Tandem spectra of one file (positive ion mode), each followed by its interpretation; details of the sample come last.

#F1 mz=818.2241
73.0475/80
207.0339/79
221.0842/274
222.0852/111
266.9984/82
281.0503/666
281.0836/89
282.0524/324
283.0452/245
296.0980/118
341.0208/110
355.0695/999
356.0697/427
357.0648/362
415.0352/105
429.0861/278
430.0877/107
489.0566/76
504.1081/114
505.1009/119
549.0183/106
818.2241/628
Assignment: No annotation. Eluted at 781 s.

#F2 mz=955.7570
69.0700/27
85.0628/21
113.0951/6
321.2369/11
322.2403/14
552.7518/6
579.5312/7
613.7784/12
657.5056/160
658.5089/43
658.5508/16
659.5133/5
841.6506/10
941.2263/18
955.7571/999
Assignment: C57H104NaO9+; most likely C57H104O9 as [M+Na]+. No structure assigned. Class: Glycerolipids. Confidence 0.92. Eluted at 755 s.
Peaks: m/z 69.0700 C5H9+; m/z 841.6506 C50H90NaO8+; m/z 955.7571 precursor

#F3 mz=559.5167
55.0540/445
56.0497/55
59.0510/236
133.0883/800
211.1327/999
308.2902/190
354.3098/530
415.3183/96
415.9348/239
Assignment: C34H68N2NaO2+; most likely C34H68N2O2 as [M+Na]+. No structure assigned. Another ion of the same compound would help confirm this. Confidence 0.91. Eluted at 779 s.
Peaks: m/z 55.0540 C4H7+; m/z 56.0497 C3H6N+; m/z 308.2902 C18H39NNaO+

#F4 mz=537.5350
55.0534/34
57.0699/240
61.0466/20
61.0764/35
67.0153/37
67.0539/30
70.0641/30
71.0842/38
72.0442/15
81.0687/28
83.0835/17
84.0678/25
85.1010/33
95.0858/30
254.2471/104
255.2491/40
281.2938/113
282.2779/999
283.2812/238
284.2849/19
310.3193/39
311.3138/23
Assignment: C34H69N2O2+; most likely C34H68N2O2 as [M+H]+. No structure assigned. Confidence 0.96. Eluted at 780 s.
Possible structures for C34H68N2O2 [M+H]+ (probability): N-[2-(hexadecanoylamino)ethyl]hexadecanamide, CCCCCCCCCCCCCCCC(=O)NCCNC(=O)CCCCCCCCCCCCCCC (50%); something else (50%)
Peaks: m/z 57.0699 C4H9+; m/z 254.2471 C16H32NO+; m/z 281.2938 C18H37N2+; m/z 282.2779 C18H36NO+

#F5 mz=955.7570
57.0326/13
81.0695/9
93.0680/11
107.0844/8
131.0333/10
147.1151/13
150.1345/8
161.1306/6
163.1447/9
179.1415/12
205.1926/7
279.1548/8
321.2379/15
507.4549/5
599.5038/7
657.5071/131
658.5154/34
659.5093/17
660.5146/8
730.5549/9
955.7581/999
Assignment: C57H104NaO9+; most likely C57H104O9 as [M+Na]+. No structure assigned. Class: Glycerolipids. Confidence 0.91. Eluted at 752 s.
Peaks: m/z 57.0326 C3H5O+; m/z 81.0695 C6H9+; m/z 107.0844 C8H11+; m/z 131.0333 C5H7O4+; m/z 179.1415 C12H19O+; m/z 279.1548 C14H24NaO4+; m/z 321.2379 C18H34NaO3+; m/z 599.5038 C39H67O4+; m/z 955.7581 precursor

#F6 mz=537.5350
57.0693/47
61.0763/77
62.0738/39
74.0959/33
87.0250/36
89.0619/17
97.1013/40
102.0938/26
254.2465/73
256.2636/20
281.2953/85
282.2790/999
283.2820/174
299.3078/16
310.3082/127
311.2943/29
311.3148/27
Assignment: C34H69N2O2+; most likely C34H68N2O2 as [M+H]+. No structure assigned. Confidence 0.96. Eluted at 784 s.
Possible structures for C34H68N2O2 [M+H]+ (probability): N-[2-(hexadecanoylamino)ethyl]hexadecanamide, CCCCCCCCCCCCCCCC(=O)NCCNC(=O)CCCCCCCCCCCCCCC (50%); something else (50%)
Peaks: m/z 57.0693 C4H9+; m/z 61.0763 C2H9N2+; m/z 254.2465 C16H32NO+; m/z 281.2953 C18H37N2+; m/z 282.2790 C18H36NO+; m/z 310.3082 C20H40NO+

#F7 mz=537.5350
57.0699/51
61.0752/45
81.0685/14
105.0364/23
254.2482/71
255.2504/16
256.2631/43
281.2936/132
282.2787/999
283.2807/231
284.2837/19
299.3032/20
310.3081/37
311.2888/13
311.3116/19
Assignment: C34H69N2O2+; most likely C34H68N2O2 as [M+H]+. No structure assigned. Confidence 0.98. Eluted at 779 s.
Possible structures for C34H68N2O2 [M+H]+ (probability): N-[2-(hexadecanoylamino)ethyl]hexadecanamide, CCCCCCCCCCCCCCCC(=O)NCCNC(=O)CCCCCCCCCCCCCCC (50%); something else (50%)
Peaks: m/z 57.0699 C4H9+; m/z 61.0752 C2H9N2+; m/z 254.2482 C16H32NO+; m/z 256.2631 C16H34NO+; m/z 281.2936 C18H37N2+; m/z 282.2787 C18H36NO+

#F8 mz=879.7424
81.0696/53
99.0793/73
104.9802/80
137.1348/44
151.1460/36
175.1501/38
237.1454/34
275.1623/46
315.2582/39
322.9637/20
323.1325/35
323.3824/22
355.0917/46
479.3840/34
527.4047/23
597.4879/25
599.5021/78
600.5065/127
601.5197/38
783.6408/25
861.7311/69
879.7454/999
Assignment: C57H99O6+; most likely C57H98O6 as [M+H]+. No structure assigned. Class: Glycerolipids. Confidence 0.90. Eluted at 750 s.
Peaks: m/z 81.0696 C6H9+; m/z 99.0793 C6H11O+; m/z 275.1623 C17H23O3+; m/z 479.3840 C33H51O2+; m/z 527.4047 C34H55O4+; m/z 597.4879 C39H65O4+; m/z 599.5021 C39H67O4+; m/z 600.5065 C39H68O4+•; m/z 601.5197 C39H69O4+; m/z 861.7311 C57H97O5+ (loss of H2O); m/z 879.7454 precursor

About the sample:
Species: Tunicata
Instrument: 6545 Q-TOF LC/MS
Preparation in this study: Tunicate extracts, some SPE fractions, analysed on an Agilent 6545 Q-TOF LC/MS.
Method: Agilent 6545 Q-TOF LC/MS
Material: tunicate
Title: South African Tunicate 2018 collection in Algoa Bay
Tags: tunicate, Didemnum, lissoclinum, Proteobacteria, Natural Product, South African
